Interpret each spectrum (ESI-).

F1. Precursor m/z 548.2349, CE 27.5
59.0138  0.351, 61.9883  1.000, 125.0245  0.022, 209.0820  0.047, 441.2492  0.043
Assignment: Best ion formula, uncertain: C24H38NO13-. (p = 0.57).
Peak formulas, by exact mass: 59.0138 = C2H3O2- | 209.0820 = C11H13O4- | 441.2492 = C23H37O8- (CHNO5 lost)

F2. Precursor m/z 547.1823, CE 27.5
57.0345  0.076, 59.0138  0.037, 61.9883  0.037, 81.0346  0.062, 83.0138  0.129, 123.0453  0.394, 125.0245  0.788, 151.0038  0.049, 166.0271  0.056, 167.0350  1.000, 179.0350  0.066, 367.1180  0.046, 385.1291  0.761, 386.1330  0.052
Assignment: C27H31O12-; most likely C27H32O12 as [M-H]-. No structure assigned. (p = 0.99).
Peak formulas, by exact mass: 57.0345 = C3H5O- | 81.0346 = C5H5O- | 83.0138 = C4H3O2- | 123.0453 = C7H7O2- | 125.0245 = C6H5O3- | 167.0350 = C8H7O4- | 179.0350 = C9H7O4- | 385.1291 = C21H21O7- (C6H10O5 lost)

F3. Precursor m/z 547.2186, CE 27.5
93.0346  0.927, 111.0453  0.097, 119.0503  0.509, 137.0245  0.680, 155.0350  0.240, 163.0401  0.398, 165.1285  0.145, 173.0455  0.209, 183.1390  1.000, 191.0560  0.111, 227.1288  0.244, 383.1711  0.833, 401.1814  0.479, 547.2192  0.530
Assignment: C28H35O11-; most likely C28H36O11 as [M-H]-. No structure assigned. (p = 0.99).
Peak formulas, by exact mass: 93.0346 = C6H5O- | 111.0453 = C6H7O2- | 119.0503 = C8H7O- | 137.0245 = C7H5O3- | 155.0350 = C7H7O4- | 163.0401 = C9H7O3- | 165.1285 = C11H17O- | 173.0455 = C7H9O5- | 183.1390 = C11H19O2- | 191.0560 = C7H11O6- | 227.1288 = C12H19O4- | 383.1711 = C19H27O8- (C9H8O3 lost) | 401.1814 = C19H29O9- (C9H6O2 lost) | 547.2192 = C28H35O11- (precursor)

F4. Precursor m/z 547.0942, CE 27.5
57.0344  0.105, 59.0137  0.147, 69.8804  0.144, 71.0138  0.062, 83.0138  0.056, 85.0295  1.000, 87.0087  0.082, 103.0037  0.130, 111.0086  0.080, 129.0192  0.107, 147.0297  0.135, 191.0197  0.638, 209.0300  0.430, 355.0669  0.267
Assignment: Best ion formula, uncertain: C21H23O17-. (p = 0.61).
Peak formulas, by exact mass: 57.0344 = C3H5O- | 59.0137 = C2H3O2- | 71.0138 = C3H3O2- | 83.0138 = C4H3O2- | 85.0295 = C4H5O2- | 87.0087 = C3H3O3- | 103.0037 = C3H3O4- | 111.0086 = C5H3O3- | 129.0192 = C5H5O4- | 147.0297 = C5H7O5- | 191.0197 = C6H7O7- | 209.0300 = C6H9O8- | 355.0669 = C15H15O10- (C6H8O7 lost)

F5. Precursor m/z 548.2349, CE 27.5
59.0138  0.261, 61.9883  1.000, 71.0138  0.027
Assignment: Best ion formula, uncertain: C24H38NO13-. (p = 0.57).
Peak formulas, by exact mass: 59.0138 = C2H3O2-

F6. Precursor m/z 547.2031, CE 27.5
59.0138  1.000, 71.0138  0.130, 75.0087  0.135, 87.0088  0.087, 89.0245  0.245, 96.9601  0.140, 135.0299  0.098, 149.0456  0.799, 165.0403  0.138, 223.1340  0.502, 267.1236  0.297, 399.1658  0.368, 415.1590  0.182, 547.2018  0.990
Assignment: The ion is C24H35O14-. (p = 0.90).
Peak formulas, by exact mass: 59.0138 = C2H3O2- | 71.0138 = C3H3O2- | 75.0087 = C2H3O3- | 87.0088 = C3H3O3- | 89.0245 = C3H5O3- | 135.0299 = C4H7O5- | 149.0456 = C5H9O5- | 165.0403 = C5H9O6- | 223.1340 = C13H19O3- | 267.1236 = C14H19O5- | 399.1658 = C19H27O9- (C5H8O5 lost) | 547.2018 = C24H35O14- (precursor)

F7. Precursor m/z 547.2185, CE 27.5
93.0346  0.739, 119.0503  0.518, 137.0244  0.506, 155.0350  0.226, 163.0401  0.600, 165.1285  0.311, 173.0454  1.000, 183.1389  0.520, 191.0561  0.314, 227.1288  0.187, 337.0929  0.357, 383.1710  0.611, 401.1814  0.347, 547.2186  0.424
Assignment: The ion is C28H35O11-. (p = 0.99).
Peak formulas, by exact mass: 93.0346 = C6H5O- | 119.0503 = C8H7O- | 137.0244 = C7H5O3- | 155.0350 = C7H7O4- | 163.0401 = C9H7O3- | 165.1285 = C11H17O- | 173.0454 = C7H9O5- | 183.1389 = C11H19O2- | 191.0561 = C7H11O6- | 227.1288 = C12H19O4- | 337.0929 = C16H17O8- | 383.1710 = C19H27O8- (C9H8O3 lost) | 401.1814 = C19H29O9- (C9H6O2 lost) | 547.2186 = C28H35O11- (precursor)

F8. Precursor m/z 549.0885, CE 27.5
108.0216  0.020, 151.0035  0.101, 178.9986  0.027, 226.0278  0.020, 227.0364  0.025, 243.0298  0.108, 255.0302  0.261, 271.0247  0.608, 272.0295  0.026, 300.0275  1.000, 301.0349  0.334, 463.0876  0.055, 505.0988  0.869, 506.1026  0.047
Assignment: C24H21O15-; most likely C24H22O15 as [M-H]-. No structure assigned. Likely class: Flavonoids. (p = 0.99).
Possible structures for C24H22O15 [M-H]- (probability): Quercetin 3-O-malonylglucoside, O=C(O)CC(=O)OCC1OC(Oc2c(-c3ccc(O)c(O)c3)oc3cc(O)cc(O)c3c2=O)C(O)C(O)C1O 30% | O=C(O)CC(=O)OC1C(Oc2c(-c3ccc(O)c(O)c3)oc3cc(O)cc(O)c3c2=O)OC(CO)C(O)C1O 8% | O=C(O)CC(=O)OC1C(O)C(CO)OC(Oc2c(-c3ccc(O)c(O)c3)oc3cc(O)cc(O)c3c2=O)C1O 6% | other 56%
Peak formulas, by exact mass: 243.0298 = C13H7O5- | 300.0275 = C15H8O7-• | 301.0349 = C15H9O7- | 463.0876 = C21H19O12- (C3H2O3 lost) | 505.0988 = C23H21O13- (CO2 lost)

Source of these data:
Study organism: Biancaea decapetala
Mass spectrometer: Q Exactive
Title: Reference metabolome of Biancaea decapetala, several tissues, redundant spectra removed
